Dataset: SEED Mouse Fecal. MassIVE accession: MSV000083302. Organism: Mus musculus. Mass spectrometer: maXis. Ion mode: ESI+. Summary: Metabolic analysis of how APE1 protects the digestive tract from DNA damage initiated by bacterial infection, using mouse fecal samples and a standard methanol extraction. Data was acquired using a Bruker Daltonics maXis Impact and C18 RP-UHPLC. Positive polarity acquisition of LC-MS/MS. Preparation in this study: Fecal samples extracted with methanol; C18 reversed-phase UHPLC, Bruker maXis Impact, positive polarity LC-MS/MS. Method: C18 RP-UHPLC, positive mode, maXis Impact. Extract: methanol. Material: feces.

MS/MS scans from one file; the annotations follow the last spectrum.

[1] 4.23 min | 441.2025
117.0337: 6 = C8H5O+,
145.0284: 37 = C9H5O2+,
146.0318: 4,
149.0596: 4 = C9H9O2+ (piece *C=Cc1ccc(O)c(OC)c1),
177.0545: 100 = C10H9O3+ feruloyl acylium,
178.0580: 12,
248.1279: 3 = C14H18NO3+ (piece *CCCCNC(=O)C=Cc1ccc(O)c(OC)c1),
265.1545: 9 = C14H21N2O3+ (piece *NCCCCNC(=O)C=Cc1ccc(O)c(OC)c1)
[2] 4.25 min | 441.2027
117.0338: 6 = C8H5O+,
145.0283: 39 = C9H5O2+,
146.0312: 4,
149.0599: 3 = C9H9O2+,
177.0545: 100 = C10H9O3+,
178.0578: 13,
248.1275: 2 = C14H18NO3+,
265.1540: 8 = C14H21N2O3+
[3] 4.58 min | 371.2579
105.0708: 17 = C8H9+,
107.0867: 13 = C8H11+,
109.1008: 10 = C8H13+,
119.0856: 17 = C9H11+,
121.1013: 14 = C9H13+,
131.0845: 9 = C10H11+,
133.1010: 20 = C10H13+,
143.0843: 12 = C11H11+,
145.1004: 29 = C11H13+,
147.1167: 20 = C11H15+,
157.1012: 25 = C12H13+,
159.1162: 46 = C12H15+,
161.1313: 17 = C12H17+,
169.1014: 9 = C13H13+,
171.1166: 12 = C13H15+,
173.1324: 13 = C13H17+,
183.1161: 10 = C14H15+,
185.1324: 20 = C14H17+,
197.1317: 21 = C15H17+,
199.1473: 16 = C15H19+,
211.1474: 16 = C16H19+,
213.1651: 10 = C16H21+,
227.1440: 14 = C16H19O+,
237.1627: 20 = C18H21+,
241.1596: 9 = C17H21O+,
243.1730: 9 = C17H23O+,
245.1523: 18 = C16H21O2+,
252.1868: 14,
253.1936: 10 = C19H25+,
255.1721: 14 = C18H23O+,
259.1687: 29 = C17H23O2+,
335.2374: 16 = C24H31O+ loss of 2 H2O,
353.2464: 71 = C24H33O2+ loss of H2O,
354.2512: 16,
355.2614: 23,
371.2578: 100 = C24H35O3+ precursor
[4] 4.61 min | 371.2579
95.0857: 32 = C7H11+,
105.0695: 40 = C8H9+,
107.0855: 21 = C8H11+,
109.1010: 25 = C8H13+,
119.0856: 34 = C9H11+,
121.1011: 29 = C9H13+,
131.0852: 26 = C10H11+,
133.0998: 25 = C10H13+,
135.1171: 20 = C10H15+,
145.1004: 39 = C11H13+,
147.1168: 29 = C11H15+,
151.1115: 20 = C10H15O+,
157.1010: 35 = C12H13+,
159.1164: 56 = C12H15+,
161.1330: 24 = C12H17+,
171.1177: 29 = C13H15+,
173.1318: 23 = C13H17+,
175.1105: 20 = C12H15O+,
183.1163: 16 = C14H15+,
185.1323: 36 = C14H17+,
197.1325: 25 = C15H17+,
199.1482: 25 = C15H19+,
211.1491: 26 = C16H19+,
213.1623: 18 = C16H21+,
216.1011: 16,
225.1642: 21 = C17H21+,
237.1617: 21 = C18H21+,
247.1691: 23 = C16H23O2+,
252.1853: 25,
259.1702: 39 = C17H23O2+,
261.1844: 26 = C17H25O2+,
335.2378: 22 = C24H31O+ loss of 2 H2O,
353.2486: 100 = C24H33O2+ loss of H2O,
354.2503: 18,
355.2632: 32,
371.2581: 98 = C24H35O3+ precursor
[5] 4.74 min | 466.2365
86.0965: 26 = C5H12N+,
96.0814: 4 = C6H10N+,
109.1009: 2,
112.0753: 18 = C6H10NO+,
113.0726: 7,
120.0816: 5 = C8H10N+,
124.1117: 22 = C8H14N+,
126.1271: 8 = C8H16N+,
136.0630: 3,
139.0871: 7 = C7H11N2O+,
141.1394: 3,
142.1216: 6 = C8H16NO+,
144.0473: 5 = C6H10NOS+,
152.1051: 4 = C9H14NO+,
153.1383: 4,
156.0774: 3,
160.0793: 17 = C7H14NOS+,
166.0863: 7 = C9H12NO2+,
169.1327: 31 = C9H17N2O+,
170.1350: 3,
172.1146: 6 = C9H18NS+,
181.1331: 69 = C10H17N2O+,
182.1353: 6,
209.1278: 11 = C11H17N2O2+,
210.1302: 3,
225.1594: 100 = C12H21N2O2+,
226.1629: 15,
228.0462: 3,
229.1366: 6 = C11H21N2OS+,
253.1546: 15,
257.1311: 3,
273.1630: 14,
279.1694: 18 = C15H23N2O3+,
280.1708: 4,
317.1850: 5,
464.3149: 2
[6] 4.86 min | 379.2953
72.0817: 14 = C4H10N+,
81.0700: 8 = C6H9+,
95.0855: 15 = C7H11+,
97.0655: 6 = C6H9O+,
105.0701: 6 = C8H9+,
107.0843: 6 = C8H11+,
109.1001: 13 = C8H13+,
113.0592: 9 = C6H9O2+,
119.0851: 6 = C9H11+,
121.1019: 6 = C9H13+,
123.0810: 5 = C8H11O+,
125.0599: 6 = C7H9O2+,
133.1011: 10 = C10H13+,
135.0799: 7 = C9H11O+,
147.0799: 10 = C10H11O+,
147.1160: 6 = C11H15+,
151.1482: 7 = C11H19+,
152.1073: 5 = C9H14NO+,
154.0872: 5 = C8H12NO2+,
161.0955: 7 = C11H13O+,
168.1019: 5 = C9H14NO2+,
171.1155: 7 = C13H15+,
175.1127: 8 = C12H15O+,
194.1167: 9 = C11H16NO2+,
203.1788: 8 = C15H23+,
227.1801: 9,
245.1888: 13 = C17H25O+,
255.1745: 11,
263.2009: 10 = C17H27O2+,
273.1838: 6,
344.2578: 32 = C22H34NO2+ loss of H2O + NH3,
345.2590: 10,
361.2837: 21 = C22H37N2O2+ loss of H2O,
362.2688: 39 = C22H36NO3+ loss of NH3,
363.2778: 5,
379.2942: 100 = C22H39N2O3+ precursor
[7] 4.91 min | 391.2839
93.0702: 8 = C7H9+,
95.0855: 9 = C7H11+,
105.0699: 11 = C8H9+,
107.0861: 10 = C8H11+,
109.1011: 11 = C8H13+,
119.0850: 13 = C9H11+,
121.1011: 14 = C9H13+,
131.0851: 12 = C10H11+,
133.1009: 20 = C10H13+,
135.1163: 25 = C10H15+,
145.1007: 21 = C11H13+,
147.1164: 33 = C11H15+,
149.1319: 14 = C11H17+,
159.1164: 59 = C12H15+,
160.1200: 8,
161.1320: 36 = C12H17+,
171.1165: 8 = C13H15+,
173.1319: 23 = C13H17+,
175.1473: 13 = C13H19+,
177.1270: 13 = C12H17O+,
185.1320: 15 = C14H17+,
187.1475: 9 = C14H19+,
193.1212: 10 = C12H17O2+,
195.1370: 13 = C12H19O2+,
199.1473: 21 = C15H19+,
207.1377: 8 = C13H19O2+,
213.1632: 19 = C16H21+,
215.1789: 8 = C16H23+,
227.1788: 10 = C17H23+,
241.1944: 8 = C18H25+,
254.2022: 11,
255.2095: 9 = C19H27+,
337.2516: 15 = C24H33O+ loss of 3 H2O,
355.2625: 100 = C24H35O2+ loss of 2 H2O,
356.2656: 23,
373.2726: 9 = C24H37O3+ loss of H2O
[8] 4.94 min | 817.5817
159.1165: 5 = C12H15+,
161.1321: 3,
313.2162: 2,
319.2425: 3,
337.2528: 12 = C24H33O+,
338.2554: 3,
343.2631: 2,
355.2628: 100 = C24H35O2+,
356.2663: 27,
357.2692: 4,
373.2732: 56 = C24H37O3+,
374.2770: 15,
375.2797: 2,
391.2828: 3
[9] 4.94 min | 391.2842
95.0860: 12 = C7H11+,
105.0700: 15 = C8H9+,
107.0855: 15 = C8H11+,
109.1010: 12 = C8H13+,
119.0854: 16 = C9H11+,
121.1012: 16 = C9H13+,
131.0853: 13 = C10H11+,
133.1010: 24 = C10H13+,
135.1167: 24 = C10H15+,
145.1006: 22 = C11H13+,
147.1165: 34 = C11H15+,
149.1325: 14 = C11H17+,
157.1007: 12 = C12H13+,
159.1163: 63 = C12H15+,
161.1322: 38 = C12H17+,
171.1166: 11 = C13H15+,
173.1323: 29 = C13H17+,
175.1479: 11 = C13H19+,
177.1268: 17 = C12H17O+,
181.1223: 8 = C11H17O2+,
185.1326: 15 = C14H17+,
187.1474: 10 = C14H19+,
195.1369: 11 = C12H19O2+,
199.1476: 22 = C15H19+,
201.1633: 8 = C15H21+,
207.1374: 10 = C13H19O2+,
213.1631: 21 = C16H21+,
215.1777: 8 = C16H23+,
227.1795: 12 = C17H23+,
254.2025: 8,
319.2408: 13 = C24H31+ loss of H8O4,
337.2518: 44 = C24H33O+ loss of 3 H2O,
338.2560: 10,
355.2621: 100 = C24H35O2+ loss of 2 H2O,
356.2664: 22,
373.2722: 8 = C24H37O3+ loss of H2O
[10] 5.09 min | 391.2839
81.0701: 8 = C6H9+,
93.0700: 9 = C7H9+,
95.0854: 14 = C7H11+,
105.0700: 25 = C8H9+,
107.0853: 17 = C8H11+,
109.1011: 11 = C8H13+,
119.0852: 15 = C9H11+,
121.1008: 16 = C9H13+,
131.0853: 16 = C10H11+,
133.1008: 35 = C10H13+,
135.1161: 22 = C10H15+,
145.1006: 26 = C11H13+,
147.1165: 28 = C11H15+,
149.1320: 11 = C11H17+,
157.1008: 11 = C12H13+,
159.1163: 78 = C12H15+,
160.1196: 10,
161.1323: 27 = C12H17+,
171.1160: 10 = C13H15+,
173.1319: 24 = C13H17+,
175.1472: 9 = C13H19+,
177.1269: 13 = C12H17O+,
185.1318: 14 = C14H17+,
187.1475: 11 = C14H19+,
193.1219: 8 = C12H17O2+,
195.1373: 11 = C12H19O2+,
199.1476: 23 = C15H19+,
201.1627: 8 = C15H21+,
213.1628: 19 = C16H21+,
215.1785: 8 = C16H23+,
227.1792: 10 = C17H23+,
319.2412: 11 = C24H31+ loss of H8O4,
337.2521: 29 = C24H33O+ loss of 3 H2O,
355.2623: 100 = C24H35O2+ loss of 2 H2O,
356.2657: 22,
373.2733: 15 = C24H37O3+ loss of H2O
[11] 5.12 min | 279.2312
67.0553: 31 = C5H7+,
69.0708: 4 = C5H9+,
79.0555: 30 = C6H7+,
81.0705: 70 = C6H9+,
82.0731: 6,
83.0867: 5 = C6H11+,
91.0541: 15,
93.0703: 31 = C7H9+,
95.0860: 100 = C7H11+,
96.0891: 7,
105.0678: 14 = C8H9+,
107.0852: 28 = C8H11+,
109.1007: 33 = C8H13+,
117.0707: 9 = C9H9+,
119.0865: 10 = C9H11+,
121.1018: 22 = C9H13+,
123.0795: 8 = C8H11O+,
123.1160: 20 = C9H15+,
131.0875: 12,
133.1000: 13 = C10H13+,
135.1178: 13 = C10H15+,
137.1331: 8 = C10H17+,
145.1009: 8 = C11H13+,
147.1178: 7 = C11H15+,
149.0953: 6 = C10H13O+,
149.1307: 7 = C11H17+,
159.1175: 8,
164.1496: 4,
173.1323: 5,
187.1466: 10,
195.1360: 4 = C12H19O2+ loss of C6H12,
198.1238: 5,
201.0465: 6,
221.1129: 5,
277.1430: 7,
279.2296: 12 = C18H31O2+ precursor
[12] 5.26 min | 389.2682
93.0701: 18 = C7H9+,
95.0856: 22 = C7H11+,
105.0704: 23 = C8H9+,
107.0857: 26 = C8H11+,
119.0859: 29 = C9H11+,
121.1009: 37 = C9H13+,
123.0800: 17 = C8H11O+,
131.0849: 25 = C10H11+,
133.1007: 43 = C10H13+,
135.1167: 48 = C10H15+,
143.0849: 19 = C11H11+,
145.1006: 40 = C11H13+,
147.1169: 43 = C11H15+,
149.1320: 21 = C11H17+,
157.1005: 37 = C12H13+,
159.1164: 54 = C12H15+,
161.1310: 30 = C12H17+,
163.1107: 15 = C11H15O+,
171.1158: 24 = C13H15+,
173.1312: 24 = C13H17+,
175.1112: 40 = C12H15O+,
177.1267: 33 = C12H17O+,
183.1158: 17 = C14H15+,
185.1311: 21 = C14H17+,
187.1480: 15 = C14H19+,
195.1376: 24 = C12H19O2+,
197.1322: 25 = C15H17+,
199.1483: 19 = C15H19+,
211.1473: 32 = C16H19+,
213.1636: 20 = C16H21+,
335.2369: 46 = C24H31O+ loss of 3 H2O,
353.2460: 100 = C24H33O2+ loss of 2 H2O,
354.2500: 26,
371.2567: 69 = C24H35O3+ loss of H2O,
372.2611: 18,
389.2686: 100 = C24H37O4+ precursor
[13] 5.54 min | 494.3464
81.0706: 5 = C6H9+,
85.0288: 36 = C4H5O2+,
93.0708: 7 = C7H9+,
95.0865: 5 = C7H11+,
109.1016: 5 = C8H13+,
123.0435: 62 = C7H7O2+,
123.0805: 6 = C8H11O+,
135.1154: 5 = C10H15+,
137.0586: 6 = C8H9O2+,
144.1014: 5 = C7H14NO2+,
149.0959: 48 = C10H13O+,
151.0763: 6 = C9H11O2+,
151.1107: 6 = C10H15O+,
161.1353: 6,
163.0733: 7 = C10H11O2+,
165.0913: 7 = C10H13O2+,
173.1288: 6,
177.1245: 6,
183.0634: 5 = C9H11O4+,
189.1283: 9 = C13H17O+,
192.1019: 6 = C11H14NO2+,
195.1121: 4,
201.1611: 6 = C15H21+,
237.1091: 4 = C13H17O4+,
251.1754: 4,
256.1206: 5,
293.2094: 11 = C18H29O3+,
305.2478: 16 = C20H33O2+,
306.2515: 4,
327.1970: 5,
333.2402: 67 = C21H33O3+,
334.2466: 16,
351.2553: 4 = C21H35O4+,
435.2758: 12 = C25H39O6+ loss of C3H9N,
474.2434: 5,
494.3458: 100 = C28H48NO6+ precursor
[14] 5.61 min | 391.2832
93.0701: 8 = C7H9+,
95.0848: 14 = C7H11+,
105.0699: 23 = C8H9+,
107.0856: 14 = C8H11+,
109.1013: 10 = C8H13+,
119.0851: 14 = C9H11+,
121.1004: 15 = C9H13+,
131.0846: 14 = C10H11+,
133.1006: 32 = C10H13+,
135.1167: 19 = C10H15+,
145.1005: 25 = C11H13+,
147.1162: 29 = C11H15+,
149.1319: 11 = C11H17+,
157.1007: 14 = C12H13+,
159.1161: 80 = C12H15+,
160.1189: 10,
161.1316: 26 = C12H17+,
171.1161: 8 = C13H15+,
173.1315: 20 = C13H17+,
175.1109: 8 = C12H15O+,
175.1484: 10 = C13H19+,
177.1271: 10 = C12H17O+,
185.1325: 13 = C14H17+,
187.1469: 9 = C14H19+,
195.1379: 12 = C12H19O2+,
199.1485: 21 = C15H19+,
201.1633: 11 = C15H21+,
213.1632: 20 = C16H21+,
215.1779: 15 = C16H23+,
227.1788: 10 = C17H23+,
319.2398: 8 = C24H31+ loss of H8O4,
327.2655: 11 = C23H35O+ loss of CH2O2 + H2O,
337.2504: 21 = C24H33O+ loss of 3 H2O,
355.2619: 100 = C24H35O2+ loss of 2 H2O,
356.2650: 23,
373.2726: 22 = C24H37O3+ loss of H2O
[15] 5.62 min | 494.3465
85.0287: 30 = C4H5O2+,
86.0323: 2,
95.0866: 2,
109.1014: 2,
111.0439: 3,
123.0436: 63 = C7H7O2+,
124.0468: 5,
137.0582: 3 = C8H9O2+,
144.1012: 9 = C7H14NO2+,
149.0586: 3 = C9H9O2+,
149.0962: 3 = C10H13O+,
151.0746: 2,
163.0754: 6 = C10H11O2+,
165.0886: 2,
189.1255: 2,
305.2470: 12 = C20H33O2+,
306.2499: 3,
315.2321: 2,
333.2414: 71 = C21H33O3+,
334.2447: 20,
335.2486: 1,
351.2529: 2,
357.2432: 2,
371.2566: 2,
399.2547: 2,
435.2737: 12 = C25H39O6+ loss of C3H9N,
436.2772: 5,
494.3459: 100 = C28H48NO6+ precursor
[16] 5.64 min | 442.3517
81.0708: 2,
83.0864: 4 = C6H11+,
85.0287: 75 = C4H5O2+,
86.0316: 4,
93.0701: 2,
95.0857: 6 = C7H11+,
97.0641: 2,
97.1016: 3 = C7H13+,
107.0851: 4 = C8H11+,
109.0999: 6 = C8H13+,
119.0851: 3 = C9H11+,
121.0619: 3,
121.1010: 2,
123.0408: 2,
123.1167: 4 = C9H15+,
125.0951: 2,
133.1001: 3,
135.1166: 4 = C10H15+,
137.0956: 2,
144.1017: 16 = C7H14NO2+,
145.1031: 3,
147.1164: 4 = C11H15+,
149.0955: 10 = C10H13O+,
149.1319: 3 = C11H17+,
155.0845: 2,
159.1160: 4 = C12H15+,
161.1332: 2,
165.1267: 2,
175.1108: 3 = C12H15O+,
175.1439: 2,
189.1267: 4 = C13H17O+,
191.1090: 2,
245.2252: 2,
263.2353: 3 = C18H31O+,
365.2684: 2,
442.3512: 100 = C25H48NO5+ precursor
[17] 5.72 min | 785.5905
135.1164: 4,
147.1161: 2,
161.1318: 3,
215.1788: 3,
221.1522: 2,
247.1684: 3,
261.1844: 2,
293.2464: 3,
309.2571: 11 = C23H33+,
310.2596: 3,
315.2281: 6 = C21H31O2+,
321.2565: 3,
333.2401: 3,
337.2510: 4 = C24H33O+,
339.2670: 16 = C24H35O+,
340.2704: 4,
355.2622: 25 = C24H35O2+,
356.2654: 8,
357.2778: 100 = C24H37O2+,
358.2812: 27,
359.2840: 3,
373.2729: 29 = C24H37O3+,
374.2757: 9,
375.2869: 8 = C24H39O3+,
376.2913: 2,
391.2831: 13 = C24H39O4+,
392.2863: 3
[18] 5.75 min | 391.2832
95.0854: 7 = C7H11+,
105.0700: 8 = C8H9+,
107.0855: 12 = C8H11+,
109.1008: 9 = C8H13+,
119.0849: 10 = C9H11+,
121.1006: 8 = C9H13+,
131.0852: 7 = C10H11+,
133.1008: 11 = C10H13+,
135.1164: 8 = C10H15+,
145.1006: 65 = C11H13+,
146.1040: 8,
147.1160: 18 = C11H15+,
149.1319: 24 = C11H17+,
157.1009: 6 = C12H13+,
159.1162: 15 = C12H15+,
161.1318: 13 = C12H17+,
163.1473: 6 = C12H19+,
171.1160: 7 = C13H15+,
173.1313: 8 = C13H17+,
185.1317: 9 = C14H17+,
187.1476: 8 = C14H19+,
199.1473: 25 = C15H19+,
201.1628: 20 = C15H21+,
213.1627: 19 = C16H21+,
215.1782: 22 = C16H23+,
227.1420: 7,
227.1789: 14 = C17H23+,
245.1526: 9 = C16H21O2+,
309.2563: 100 = C23H33+ loss of CH6O4,
310.2598: 22,
319.2408: 11 = C24H31+ loss of H8O4,
327.2659: 5 = C23H35O+ loss of CH2O2 + H2O,
337.2509: 23 = C24H33O+ loss of 3 H2O,
355.2619: 50 = C24H35O2+ loss of 2 H2O,
356.2653: 11,
373.2726: 6 = C24H37O3+ loss of H2O

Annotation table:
1 (441.2025): Level 2: Diferuloyl putrescine | C24H28N2O6 | [M+H]+ | COc1cc(C=CC(=O)NCCCCNC(=O)C=Cc2ccc(O)c(OC)c2)ccc1O. (Phenols)
2 (441.2027): C24H28N2O6, [M+H]+: Diferuloyl putrescine or an isomer (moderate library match). COc1cc(C=CC(=O)NCCCCNC(=O)C=Cc2ccc(O)c(OC)c2)ccc1O
3 (371.2579): Composition C24H35O3+; not identified further. Likely class: Steroids and steroid derivatives. Estimated probability 1.00.
4 (371.2579): Composition C24H35O3+; not identified further. Likely class: Steroids and steroid derivatives.
5 (466.2365): Likely formula C23H35N3O5S ([M+H]+, ion C23H36N3O5S+).
6 (379.2953): Composition C22H39N2O3+; not identified further.
7 (391.2839): Likely formula C24H38O4 ([M+H]+, ion C24H39O4+).
Chance of each structure: CC(CCC(=O)O)C1CCC2C3CC(=O)C4CC(O)CCC4(C)C3CCC12C as [M+H]+: 0.16; 3beta,7beta-Dihydroxychol-5-en-24-oic Acid, CC(CCC(=O)O)C1CCC2C3C(O)C=C4CC(O)CCC4(C)C3CCC12C as [M+H]+: 0.06; Muricholic acid, CC(CCC(=O)O)C1CCC2C3C(O)C(O)C4CC(O)CCC4(C)C3CCC12C as [M+H-H2O]+: 0.04; 12alpha-hydroxy-3-oxo-5beta-cholan-24-oate, CC(CCC(=O)O)C1CCC2C3CCC4CC(=O)CCC4(C)C3CC(O)C12C as [M+H]+: 0.04; not listed: 0.70
8 (817.5817): Composition C48H81O10+; not identified further. Likely class: Steroids and steroid derivatives. Estimated probability 1.00.
Chance of each structure for C24H40O5 [2M+H]+: cholic acid, CC(CCC(=O)O)C1CCC2C3C(O)CC4CC(O)CCC4(C)C3CC(O)C12C: 0.30; not listed: 0.70
9 (391.2842): Likely formula C24H38O4 ([M+H]+, ion C24H39O4+). Likely class: Steroids and steroid derivatives. Estimated probability 0.81.
Chance of each structure: CC(CCC(=O)O)C1CCC2C3CC(=O)C4CC(O)CCC4(C)C3CCC12C as [M+H]+: 0.16; 3beta,7beta-Dihydroxychol-5-en-24-oic Acid, CC(CCC(=O)O)C1CCC2C3C(O)C=C4CC(O)CCC4(C)C3CCC12C as [M+H]+: 0.06; Muricholic acid, CC(CCC(=O)O)C1CCC2C3C(O)C(O)C4CC(O)CCC4(C)C3CCC12C as [M+H-H2O]+: 0.04; 12alpha-hydroxy-3-oxo-5beta-cholan-24-oate, CC(CCC(=O)O)C1CCC2C3CCC4CC(=O)CCC4(C)C3CC(O)C12C as [M+H]+: 0.04; not listed: 0.70
10 (391.2839): Likely formula C24H38O4 ([M+H]+, ion C24H39O4+). Likely class: Steroids and steroid derivatives. Estimated probability 0.81.
Chance of each structure: CC(CCC(=O)O)C1CCC2C3CC(=O)C4CC(O)CCC4(C)C3CCC12C as [M+H]+: 0.16; 3beta,7beta-Dihydroxychol-5-en-24-oic Acid, CC(CCC(=O)O)C1CCC2C3C(O)C=C4CC(O)CCC4(C)C3CCC12C as [M+H]+: 0.06; Muricholic acid, CC(CCC(=O)O)C1CCC2C3C(O)C(O)C4CC(O)CCC4(C)C3CCC12C as [M+H-H2O]+: 0.04; 12alpha-hydroxy-3-oxo-5beta-cholan-24-oate, CC(CCC(=O)O)C1CCC2C3CCC4CC(=O)CCC4(C)C3CC(O)C12C as [M+H]+: 0.04; not listed: 0.70
11 (279.2312): C18H30O2, [M+H]+: FA 18:3 or an isomer (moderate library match). The chain is known only by its carbons and double bonds. Compound class: fatty acid.
12 (389.2682): Composition C24H37O4+; not identified further. Likely class: Steroids and steroid derivatives.
13 (494.3464): CAR 21:4;O2, C28H47NO6, [M+H]+; acylcarnitine by its class-specific fragments.
14 (391.2832): Likely formula C24H38O4 ([M+H]+, ion C24H39O4+). Likely class: Steroids and steroid derivatives.
Chance of each structure for C24H38O4 [M+H]+: CC(CCC(=O)O)C1CCC2C3CC(=O)C4CC(O)CCC4(C)C3CCC12C: 0.09; 3beta,7beta-Dihydroxychol-5-en-24-oic Acid, CC(CCC(=O)O)C1CCC2C3C(O)C=C4CC(O)CCC4(C)C3CCC12C: 0.05; not listed: 0.86
15 (494.3465): Level 3: CAR 21:4;O2 | C28H47NO6 | [M+H]+.
16 (442.3517): [M+H]+ of CAR 18:1;O, C25H47NO5 (rule-based lipid annotation). The places of the oxygens and of any double bond are not determined.
17 (785.5905): Composition C48H81O8+; not identified further. Likely class: Steroids and steroid derivatives. Estimated probability 1.00.
Chance of each structure for C24H40O4 [2M+H]+: Deoxycholic acid, CC(CCC(=O)O)C1CCC2C3CCC4CC(O)CCC4(C)C3CC(O)C12C: 0.30; ChenoDeoxyCholic acid, CC(CCC(=O)O)C1CCC2C3C(O)CC4CC(O)CCC4(C)C3CCC12C: 0.13; Hyodeoxycholic acid, CC(CCC(=O)O)C1CCC2C3CC(O)C4CC(O)CCC4(C)C3CCC12C: 0.05; CC(CCC(=O)O)C1CCC2C3CCC4CC(O)CCC4(C)C3C(O)CC12C: 0.04; 1beta,3alpha-Dihydroxy-5beta-cholan-24-oic Acid, CC(CCC(=O)O)C1CCC2C3CCC4CC(O)CC(O)C4(C)C3CCC12C: 0.03; not listed: 0.45
18 (391.2832): 12-Ketolithocholic acid, C24H38O4, [M+H]+, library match (level 2). SMILES CC(CCC(=O)O)C1CCC2C3CCC4CC(O)CCC4(C)C3CC(=O)C12C. Belongs to Lipids and lipid-like molecules / Steroids and steroid derivatives.
